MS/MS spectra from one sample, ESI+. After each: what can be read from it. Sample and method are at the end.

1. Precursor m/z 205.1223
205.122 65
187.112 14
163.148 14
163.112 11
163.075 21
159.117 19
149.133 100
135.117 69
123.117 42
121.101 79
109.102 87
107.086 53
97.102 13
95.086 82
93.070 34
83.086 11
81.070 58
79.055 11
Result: Ion formula C13H17O2+; adduct and structure open. Observed at 8.7 min.
Assigned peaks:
205.122 precursor
187.112 C13H15O+ (H2O lost)
163.112 C11H15O+ (C2H2O lost)
163.075 C10H11O2+ (C3H6 lost)
159.117 C12H15+ (CH2O2 lost)
149.133 C11H17+ (C2O2 lost)
135.117 C10H15+ (C3H2O2 lost)
123.117 C9H15+ (C4H2O2 lost)
121.101 C9H13+ (C4H4O2 lost)
109.102 C8H13+ (C5H4O2 lost)
107.086 C8H11+ (C5H6O2 lost)
97.102 C7H13+
95.086 C7H11+
93.070 C7H9+
83.086 C6H11+
81.070 C6H9+
79.055 C6H7+

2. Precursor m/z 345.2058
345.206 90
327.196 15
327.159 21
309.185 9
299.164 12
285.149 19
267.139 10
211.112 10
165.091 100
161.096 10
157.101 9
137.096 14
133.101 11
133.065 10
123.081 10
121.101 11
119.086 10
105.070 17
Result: Ion formula C21H29O4+; adduct and structure open. Observed at 8.7 min.
Assigned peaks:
345.206 precursor
327.196 C21H27O3+ (H2O lost)
299.164 C19H23O3+ (C2H6O lost)
285.149 C18H21O3+ (C3H8O lost)
267.139 C18H19O2+ (C3H10O2 lost)
211.112 C15H15O+
165.091 C10H13O2+
161.096 C11H13O+
157.101 C12H13+
137.096 C9H13O+
133.065 C9H9O+
123.081 C8H11O+
121.101 C9H13+
119.086 C9H11+
105.070 C8H9+

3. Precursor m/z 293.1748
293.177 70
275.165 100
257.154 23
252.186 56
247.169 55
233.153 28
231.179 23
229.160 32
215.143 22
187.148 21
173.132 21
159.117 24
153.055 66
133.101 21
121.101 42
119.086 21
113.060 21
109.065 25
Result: Ion formula C17H25O4+; adduct and structure open. Observed at 8.8 min.
Assigned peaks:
293.177 precursor
275.165 C17H23O3+ (H2O lost)
257.154 C17H21O2+ (2 H2O lost)
247.169 C16H23O2+ (CH2O2 lost)
229.160 C16H21O+ (CH2O2 + H2O lost)
215.143 C15H19O+ (C2H6O3 lost)
187.148 C14H19+
173.132 C13H17+
159.117 C12H15+
153.055 C8H9O3+
121.101 C9H13+
119.086 C9H11+
113.060 C6H9O2+
109.065 C7H9O+

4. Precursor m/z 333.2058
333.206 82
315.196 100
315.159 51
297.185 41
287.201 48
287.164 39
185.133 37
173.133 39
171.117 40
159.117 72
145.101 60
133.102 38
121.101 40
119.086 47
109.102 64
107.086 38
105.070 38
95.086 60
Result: Ion formula C20H29O4+; adduct and structure open. Observed at 8.8 min.
Assigned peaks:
333.206 precursor
315.196 C20H27O3+ (H2O lost)
297.185 C20H25O2+ (2 H2O lost)
287.201 C19H27O2+ (CH2O2 lost)
287.164 C18H23O3+ (C2H6O lost)
185.133 C14H17+
173.133 C13H17+
171.117 C13H15+
159.117 C12H15+
121.101 C9H13+
119.086 C9H11+
109.102 C8H13+
107.086 C8H11+
105.070 C8H9+
95.086 C7H11+

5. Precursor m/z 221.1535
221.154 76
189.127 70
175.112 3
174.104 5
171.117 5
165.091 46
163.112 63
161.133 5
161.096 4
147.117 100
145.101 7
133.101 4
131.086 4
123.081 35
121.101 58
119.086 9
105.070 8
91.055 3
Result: Ion formula C14H21O2+; adduct and structure open. Observed at 8.9 min.
Assigned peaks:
221.154 precursor
189.127 C13H17O+ (CH4O lost)
171.117 C13H15+ (CH6O2 lost)
165.091 C10H13O2+ (C4H8 lost)
163.112 C11H15O+ (C3H6O lost)
161.133 C12H17+ (C2H4O2 lost)
161.096 C11H13O+ (C3H8O lost)
147.117 C11H15+ (C3H6O2 lost)
131.086 C10H11+ (C4H10O2 lost)
123.081 C8H11O+ (C6H10O lost)
121.101 C9H13+
119.086 C9H11+
105.070 C8H9+

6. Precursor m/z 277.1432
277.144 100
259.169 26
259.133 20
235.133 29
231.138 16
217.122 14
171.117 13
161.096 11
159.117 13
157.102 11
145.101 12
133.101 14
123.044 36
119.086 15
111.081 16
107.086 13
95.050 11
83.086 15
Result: Ion formula C16H21O4+; adduct and structure open. Observed at 8.7 min.
Assigned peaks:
277.144 precursor
259.133 C16H19O3+ (H2O lost)
235.133 C14H19O3+ (C2H2O lost)
231.138 C15H19O2+ (CH2O2 lost)
217.122 C14H17O2+ (C2H4O2 lost)
171.117 C13H15+
161.096 C11H13O+
159.117 C12H15+
157.102 C12H13+
123.044 C7H7O2+
119.086 C9H11+
111.081 C7H11O+
107.086 C8H11+
95.050 C6H7O+
83.086 C6H11+

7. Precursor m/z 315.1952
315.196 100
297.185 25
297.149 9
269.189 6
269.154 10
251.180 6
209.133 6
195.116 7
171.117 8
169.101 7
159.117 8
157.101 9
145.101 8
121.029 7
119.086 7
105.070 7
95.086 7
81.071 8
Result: Ion formula C20H27O3+; adduct and structure open. Observed at 8.8 min.
Assigned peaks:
315.196 precursor
297.185 C20H25O2+ (H2O lost)
269.154 C18H21O2+ (C2H6O lost)
251.180 C19H23+ (CH2O2 + H2O lost)
209.133 C16H17+
171.117 C13H15+
169.101 C13H13+
159.117 C12H15+
157.101 C12H13+
121.029 C7H5O2+
119.086 C9H11+
105.070 C8H9+
95.086 C7H11+
81.071 C6H9+

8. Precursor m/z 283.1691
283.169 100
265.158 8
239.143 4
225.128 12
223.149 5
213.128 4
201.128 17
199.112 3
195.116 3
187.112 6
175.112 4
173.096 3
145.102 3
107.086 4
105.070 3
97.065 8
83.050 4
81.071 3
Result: Ion formula C19H23O2+; adduct and structure open. Observed at 8.9 min.
Assigned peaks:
283.169 precursor
239.143 C17H19O+ (C2H4O lost)
225.128 C16H17O+ (C3H6O lost)
223.149 C17H19+ (C2H4O2 lost)
213.128 C15H17O+ (C4H6O lost)
201.128 C14H17O+ (C5H6O lost)
199.112 C14H15O+ (C5H8O lost)
187.112 C13H15O+ (C6H8O lost)
175.112 C12H15O+
173.096 C12H13O+
107.086 C8H11+
105.070 C8H9+
97.065 C6H9O+
83.050 C5H7O+
81.071 C6H9+

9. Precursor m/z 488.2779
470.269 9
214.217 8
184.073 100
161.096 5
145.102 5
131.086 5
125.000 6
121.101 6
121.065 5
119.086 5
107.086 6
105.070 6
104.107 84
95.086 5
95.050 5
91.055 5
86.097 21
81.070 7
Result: LPC 16:4, C24H42NO7P, [M+H]+; lysophosphatidylcholine by its class-specific fragments. Observed at 8.8 min.
Assigned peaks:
470.269 C24H41NO6P+ (H2O lost)
214.217 C13H28NO+
184.073 C5H15NO4P+
161.096 C11H13O+
131.086 C10H11+
125.000 C2H6O4P+
121.101 C9H13+
121.065 C8H9O+
119.086 C9H11+
107.086 C8H11+
105.070 C8H9+
104.107 C5H14NO+
95.086 C7H11+
95.050 C6H7O+
91.055 C7H7+
86.097 C5H12N+
81.070 C6H9+

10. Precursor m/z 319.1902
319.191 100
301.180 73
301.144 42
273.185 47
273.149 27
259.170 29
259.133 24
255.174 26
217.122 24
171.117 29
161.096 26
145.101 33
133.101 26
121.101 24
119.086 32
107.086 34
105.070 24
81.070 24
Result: Ion formula C19H27O4+; adduct and structure open. Observed at 8.7 min.
Assigned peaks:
319.191 precursor
301.180 C19H25O3+ (H2O lost)
273.185 C18H25O2+ (CH2O2 lost)
273.149 C17H21O3+ (C2H6O lost)
259.170 C17H23O2+ (C2H4O2 lost)
255.174 C18H23O+ (CH2O2 + H2O lost)
171.117 C13H15+
121.101 C9H13+
119.086 C9H11+
107.086 C8H11+
105.070 C8H9+
81.070 C6H9+

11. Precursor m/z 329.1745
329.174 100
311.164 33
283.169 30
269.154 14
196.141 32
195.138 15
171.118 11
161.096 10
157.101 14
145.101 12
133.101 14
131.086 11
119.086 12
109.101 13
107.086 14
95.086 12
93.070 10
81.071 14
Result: Ion formula C20H25O4+; adduct and structure open. Observed at 8.7 min.
Assigned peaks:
329.174 precursor
311.164 C20H23O3+ (H2O lost)
283.169 C19H23O2+ (CH2O2 lost)
269.154 C18H21O2+ (C2H4O2 lost)
195.138 C12H19O2+
171.118 C13H15+
161.096 C11H13O+
157.101 C12H13+
131.086 C10H11+
119.086 C9H11+
109.101 C8H13+
107.086 C8H11+
95.086 C7H11+
93.070 C7H9+
81.071 C6H9+

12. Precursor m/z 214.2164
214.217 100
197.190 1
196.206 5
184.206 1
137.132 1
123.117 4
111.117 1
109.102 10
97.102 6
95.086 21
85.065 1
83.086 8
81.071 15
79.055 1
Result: C13H28NO+; most likely C13H27NO as [M+H]+. No structure assigned. Observed at 8.8 min.
Possible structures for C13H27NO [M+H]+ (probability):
2-aminotridec-4-en-1-ol, CCCCCCCCC=CCC(N)CO 23%
13-aminotridecan-2-one, CC(=O)CCCCCCCCCCCN 13%
11-(oxiran-2-yl)undecan-1-amine, NCCCCCCCCCCCC1CO1 8%
not listed 56%
Assigned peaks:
214.217 precursor
196.206 C13H26N+ (H2O lost)
109.102 C8H13+
97.102 C7H13+
95.086 C7H11+
83.086 C6H11+
81.071 C6H9+
79.055 C6H7+

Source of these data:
Source given for the study: environmental samples
Instrument: Q Exactive
Preparation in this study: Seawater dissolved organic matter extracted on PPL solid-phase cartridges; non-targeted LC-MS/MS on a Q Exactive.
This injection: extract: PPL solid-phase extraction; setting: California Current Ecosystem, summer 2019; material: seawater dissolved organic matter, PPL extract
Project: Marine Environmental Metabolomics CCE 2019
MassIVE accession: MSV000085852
